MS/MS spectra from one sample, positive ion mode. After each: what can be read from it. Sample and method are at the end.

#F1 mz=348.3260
56.979 [9]
58.066 [93] <C3H8N+>
91.054 [359] <C7H7+>
95.086 [15] <C7H11+>
119.085 [66] <C9H11+>
193.144 [13]
200.817 [12]
242.075 [14]
256.264 [218] <C16H34NO+ loss of C7H8>
257.267 [16]
303.195 [18]
348.326 [999] <C23H42NO+ (precursor)>
Assignment: Ion formula C23H42NO+; adduct and structure open. Class: Benzene and substituted derivatives. Retention 303 s.

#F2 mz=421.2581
81.070 [44] <C6H9+>
85.065 [15]
93.070 [87] <C7H9+>
95.086 [339] <C7H11+>
105.069 [21]
107.086 [48] <C8H11+>
109.101 [24]
119.085 [24]
121.101 [28]
123.080 [44] <C8H11O+>
131.086 [23]
139.075 [92] <C8H11O2+>
143.086 [18]
145.101 [43] <C11H13+>
157.101 [41] <C12H13+>
159.117 [15]
171.117 [23]
185.133 [25]
197.133 [23]
199.148 [108] <C15H19+>
201.164 [61] <C15H21+>
213.165 [16]
229.159 [16]
245.154 [26]
293.226 [27]
311.235 [19]
321.221 [156] <C23H29O+>
339.232 [999] <C23H31O2+ loss of CH6O4>
340.235 [121]
357.206 [22]
357.242 [615] <C23H33O3+ loss of CH2O2 + H2O>
358.247 [53]
375.255 [93]
376.260 [16]
403.249 [49] <C24H35O5+ loss of H2O>
421.258 [68] <C24H37O6+ (precursor)>
Assignment: Ion formula C24H37O6+; adduct and structure open. Retention 303 s.

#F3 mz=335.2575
67.055 [127]
81.070 [300]
93.070 [231]
95.085 [269] <C7H11+>
105.070 [157] <C8H9+>
107.086 [417] <C8H11+>
109.101 [364] <C8H13+>
119.085 [197] <C9H11+>
121.101 [313] <C9H13+>
123.117 [183] <C9H15+>
131.085 [99] <C10H11+>
133.101 [251] <C10H13+>
135.117 [428] <C10H15+>
145.101 [181] <C11H13+>
147.117 [484] <C11H15+>
149.132 [361] <C11H17+>
151.112 [129]
157.101 [114] <C12H13+>
159.117 [339] <C12H15+>
161.132 [288] <C12H17+>
163.148 [96]
173.133 [191] <C13H17+>
175.148 [162] <C13H19+>
177.127 [106] <C12H17O+>
179.143 [96]
185.132 [147]
187.148 [131] <C14H19+>
199.148 [108]
225.164 [106]
255.211 [253] <C19H27+ loss of C2H8O3>
273.221 [106]
281.226 [575] <C21H29+ loss of 3 H2O>
299.236 [999] <C21H31O+ loss of 2 H2O>
300.240 [121]
317.247 [486] <C21H33O2+ loss of H2O>
335.258 [934] <C21H35O3+ (precursor)>
Assignment: C21H34O3, [M+H]+: 11-Keto-pregnanediol or an isomer (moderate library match). CC(O)C1CCC2C3CCC4CC(O)CCC4(C)C3C(=O)CC12C. Class: Lipids and lipid-like molecules > Steroids and steroid derivatives. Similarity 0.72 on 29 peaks. Retention 297 s.

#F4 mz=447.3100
81.070 [204] <C6H9+>
93.070 [91] <C7H9+>
95.085 [229] <C7H11+>
105.070 [66] <C8H9+>
107.085 [244] <C8H11+>
109.101 [84] <C8H13+>
119.086 [248] <C9H11+>
121.101 [226] <C9H13+>
133.065 [314] <C9H9O+>
133.101 [107] <C10H13+>
135.117 [205] <C10H15+>
145.101 [232] <C11H13+>
147.066 [65] <C6H11O4+>
147.116 [65] <C11H15+>
149.132 [60] <C11H17+>
157.101 [71] <C12H13+>
159.117 [118] <C12H15+>
161.096 [60] <C11H13O+>
161.133 [77] <C12H17+>
167.107 [66] <C10H15O2+>
187.148 [279] <C14H19+>
197.133 [58] <C15H17+>
202.897 [64]
205.159 [81] <C14H21O+>
213.163 [76] <C16H21+>
215.143 [264] <C15H19O+>
228.048 [59]
289.218 [64]
321.204 [60]
365.283 [94] <C26H37O+ loss of CH6O4>
383.297 [168]
393.278 [102] <C27H37O2+ loss of 3 H2O>
411.288 [630] <C27H39O3+ loss of 2 H2O>
428.283 [54]
429.299 [999] <C27H41O4+ loss of H2O>
447.311 [312] <C27H43O5+ (precursor)>
Assignment: Ion formula C27H43O5+; adduct and structure open. Retention 300 s.

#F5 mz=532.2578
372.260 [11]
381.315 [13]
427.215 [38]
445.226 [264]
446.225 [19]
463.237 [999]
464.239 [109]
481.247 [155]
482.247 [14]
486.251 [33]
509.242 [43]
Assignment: No confident match or formula. Retention 294 s.

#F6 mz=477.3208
69.070 [123] <C5H9+>
81.070 [165] <C6H9+>
93.070 [102] <C7H9+>
95.085 [198] <C7H11+>
97.101 [236] <C7H13+>
105.070 [116] <C8H9+>
107.085 [177] <C8H11+>
109.101 [289] <C8H13+>
119.086 [126] <C9H11+>
123.117 [96] <C9H15+>
131.085 [107] <C10H11+>
133.101 [142] <C10H13+>
145.101 [132] <C11H13+>
147.117 [122] <C11H15+>
157.101 [210] <C12H13+>
159.117 [166] <C12H15+>
171.117 [120] <C13H15+>
185.132 [150] <C14H17+>
197.132 [132] <C15H17+>
199.148 [98] <C15H19+>
211.149 [150] <C16H19+>
213.164 [117] <C16H21+>
229.158 [110] <C16H21O+>
239.180 [100] <C18H23+>
253.195 [141] <C19H25+>
297.184 [114]
377.285 [98] <C27H37O+>
381.280 [116]
395.294 [469] <C27H39O2+ loss of CH6O4>
405.279 [202] <C28H37O2+ loss of H8O4>
413.305 [220] <C27H41O3+ loss of CH2O2 + H2O>
423.289 [674] <C28H39O3+ loss of 3 H2O>
424.293 [120]
441.300 [999] <C28H41O4+ loss of 2 H2O>
442.304 [125]
459.310 [332] <C28H43O5+ loss of H2O>
Assignment: Ion formula C28H45O6+; adduct and structure open. Retention 300 s.

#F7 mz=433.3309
67.054 [84] <C5H7+>
69.070 [71] <C5H9+>
81.070 [284] <C6H9+>
83.086 [47] <C6H11+>
93.070 [87] <C7H9+>
95.086 [481] <C7H11+>
105.070 [90] <C8H9+>
107.085 [180] <C8H11+>
109.101 [334] <C8H13+>
119.086 [99] <C9H11+>
121.101 [150] <C9H13+>
123.117 [129] <C9H15+>
131.085 [68] <C10H11+>
133.101 [125] <C10H13+>
135.117 [150] <C10H15+>
145.101 [87] <C11H13+>
147.117 [146] <C11H15+>
149.133 [89] <C11H17+>
157.101 [124] <C12H13+>
159.117 [171] <C12H15+>
161.096 [50]
161.132 [101] <C12H17+>
163.112 [55] <C11H15O+>
163.149 [51] <C12H19+>
171.117 [48] <C13H15+>
173.133 [76] <C13H17+>
175.112 [408] <C12H15O+>
177.127 [94]
189.128 [50] <C13H17O+>
221.191 [58]
355.264 [95]
379.300 [115]
397.312 [215] <C27H41O2+ loss of 2 H2O>
415.321 [999] <C27H43O3+ loss of H2O>
416.324 [114]
433.332 [734] <C27H45O4+ (precursor)>
Assignment: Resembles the [M+H-H2O]+ spectrum of cholestan-6-oxo-3,5-diol (LMST01010126) (CC(C)CCCC(C)C1CCC2C3CC(=O)C4(O)CC(O)CCC4(C)C3CCC12C, m/z 401.3414); the precursor differs by +O2. Ion formula C27H45O4+. Most simply two more oxygens, position undetermined. The link is tentative. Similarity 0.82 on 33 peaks. Retention 303 s.

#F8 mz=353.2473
81.070 [108] <C6H9+>
93.070 [65] <C7H9+>
95.086 [120] <C7H11+>
105.070 [66] <C8H9+>
107.086 [86] <C8H11+>
109.101 [63] <C8H13+>
119.086 [51] <C9H11+>
121.101 [92] <C9H13+>
131.085 [68] <C10H11+>
133.101 [58] <C10H13+>
135.117 [59] <C10H15+>
143.086 [75] <C11H11+>
145.101 [90] <C11H13+>
147.117 [69] <C11H15+>
149.133 [49] <C11H17+>
155.086 [51] <C12H11+>
157.101 [292] <C12H13+>
159.117 [497] <C12H15+>
169.101 [67] <C13H13+>
171.117 [77] <C13H15+>
173.133 [66] <C13H17+>
183.117 [73] <C14H15+>
185.133 [129] <C14H17+>
197.132 [164] <C15H17+>
199.148 [135] <C15H19+>
209.133 [46] <C16H17+>
211.148 [289] <C16H19+>
213.164 [78] <C16H21+>
225.164 [99] <C17H21+>
237.164 [46] <C18H21+>
239.179 [110] <C18H23+>
252.187 [51] <C19H24+•>
253.195 [80] <C19H25+>
317.222 [64]
335.236 [185] <C24H31O+ loss of H2O>
353.248 [999] <C24H33O2+ (precursor)>
Assignment: Ion formula C24H33O2+; adduct and structure open. Class: Steroids and steroid derivatives. Retention 294 s.

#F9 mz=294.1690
67.054 [30]
81.070 [60] <C6H9+>
83.086 [32]
93.070 [52] <C7H9+>
95.086 [40]
107.085 [36]
109.101 [27]
113.963 [41]
114.948 [26]
137.060 [192] <C8H9O2+>
139.075 [53] <C8H11O2+>
145.101 [33]
151.075 [27]
165.091 [192] <C10H13O2+>
171.117 [38]
185.132 [28]
189.091 [173] <C12H13O2+>
189.128 [37]
203.106 [132] <C13H15O2+ loss of C3H9NO2>
203.141 [33]
213.128 [117] <C15H17O+ loss of CH7NO3>
215.106 [165] <C14H15O2+ loss of C2H9NO2>
217.122 [191] <C14H17O2+ loss of C2H7NO2>
226.099 [46]
231.138 [992] <C15H19O2+ loss of CH5NO2>
241.122 [307] <C16H17O2+ loss of 2 H2O + NH3>
243.132 [33]
244.110 [34]
249.113 [44] <C14H17O4+ loss of C2H7N>
259.133 [941] <C16H19O3+ loss of H2O + NH3>
260.136 [37]
261.142 [34]
277.115 [34]
277.143 [999] <C16H21O4+ loss of NH3>
277.175 [44]
278.146 [46]
Assignment: C16H24NO4+; most likely C16H20O4 as [M+NH4]+. No structure assigned. Retention 300 s.
Candidates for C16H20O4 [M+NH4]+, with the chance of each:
CC1=C(C)C(=O)C(CCC2(C)CCC(=O)O2)=C(C)C1=O 0.24
CC(=CCC1=C(C)C(=O)C(C)=C(C)C1=O)CCC(=O)O 0.16
something else 0.60

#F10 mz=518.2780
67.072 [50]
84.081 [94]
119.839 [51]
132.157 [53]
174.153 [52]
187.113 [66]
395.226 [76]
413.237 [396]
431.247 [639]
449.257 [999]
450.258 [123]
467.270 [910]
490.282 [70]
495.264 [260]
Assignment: No confident match or formula. Retention 302 s.

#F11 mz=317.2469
67.054 [83] <C5H7+>
81.070 [136] <C6H9+>
85.064 [23] <C5H9O+>
93.070 [181] <C7H9+>
95.085 [90] <C7H11+>
105.070 [25] <C8H9+>
107.085 [202] <C8H11+>
109.101 [100] <C8H13+>
110.960 [19]
121.101 [77] <C9H13+>
123.116 [40] <C9H15+>
131.086 [20] <C10H11+>
133.101 [73] <C10H13+>
135.117 [232] <C10H15+>
145.101 [39] <C11H13+>
147.116 [34] <C11H15+>
149.096 [24] <C10H13O+>
149.133 [485] <C11H17+>
155.006 [20]
159.117 [79] <C12H15+>
161.132 [36] <C12H17+>
163.148 [46] <C12H19+>
167.106 [29] <C10H15O2+>
173.132 [33] <C13H17+>
175.148 [48] <C13H19+>
185.131 [31]
207.137 [27] <C13H19O2+>
229.157 [20]
235.169 [30] <C15H23O2+ loss of C6H10>
255.209 [88]
257.227 [167] <C19H29+ loss of C2H4O2>
271.205 [31] <C19H27O+ loss of C2H6O>
281.225 [91] <C21H29+ loss of 2 H2O>
294.220 [20]
299.236 [157] <C21H31O+ loss of H2O>
317.247 [999] <C21H33O2+ (precursor)>
Assignment: Ion formula C21H33O2+; adduct and structure open. Class: Steroids and steroid derivatives. Retention 297 s.

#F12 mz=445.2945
67.054 [47] <C5H7+>
69.070 [42] <C5H9+>
81.070 [116] <C6H9+>
93.070 [59] <C7H9+>
95.086 [138] <C7H11+>
105.070 [55] <C8H9+>
107.085 [178] <C8H11+>
109.101 [640] <C8H13+>
119.086 [124] <C9H11+>
121.065 [47] <C8H9O+>
121.101 [118] <C9H13+>
123.116 [42] <C9H15+>
133.101 [107] <C10H13+>
135.117 [178] <C10H15+>
145.101 [114] <C11H13+>
147.117 [131] <C11H15+>
149.133 [54] <C11H17+>
153.055 [95] <C8H9O3+>
159.117 [114] <C12H15+>
161.132 [146] <C12H17+>
173.096 [116] <C12H13O+>
173.133 [103] <C13H17+>
175.148 [43] <C13H19+>
185.132 [54] <C14H17+>
187.111 [53] <C13H15O+>
191.107 [48] <C12H15O2+>
199.148 [57] <C15H19+>
253.195 [46] <C19H25+>
255.210 [93] <C19H27+>
273.220 [57] <C19H29O+>
275.164 [43] <C17H23O3+>
409.311 [536]
410.314 [89]
426.300 [43]
427.325 [592]
445.294 [999] <C27H41O5+ (precursor)>
Assignment: Ion formula C27H41O5+; adduct and structure open. Retention 305 s.

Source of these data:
Species: Rattus norvegicus
Mass spectrometer: maXis
Study design: Fecal metabolomics of male F344 rats fed a control diet or a prebiotic Test diet, sampled at postnatal days 70 and 91. Some rats were exposed to inescapable tail shock stress before the second sampling. The study asks whether diet and stress change the fecal metabolome.
Preparation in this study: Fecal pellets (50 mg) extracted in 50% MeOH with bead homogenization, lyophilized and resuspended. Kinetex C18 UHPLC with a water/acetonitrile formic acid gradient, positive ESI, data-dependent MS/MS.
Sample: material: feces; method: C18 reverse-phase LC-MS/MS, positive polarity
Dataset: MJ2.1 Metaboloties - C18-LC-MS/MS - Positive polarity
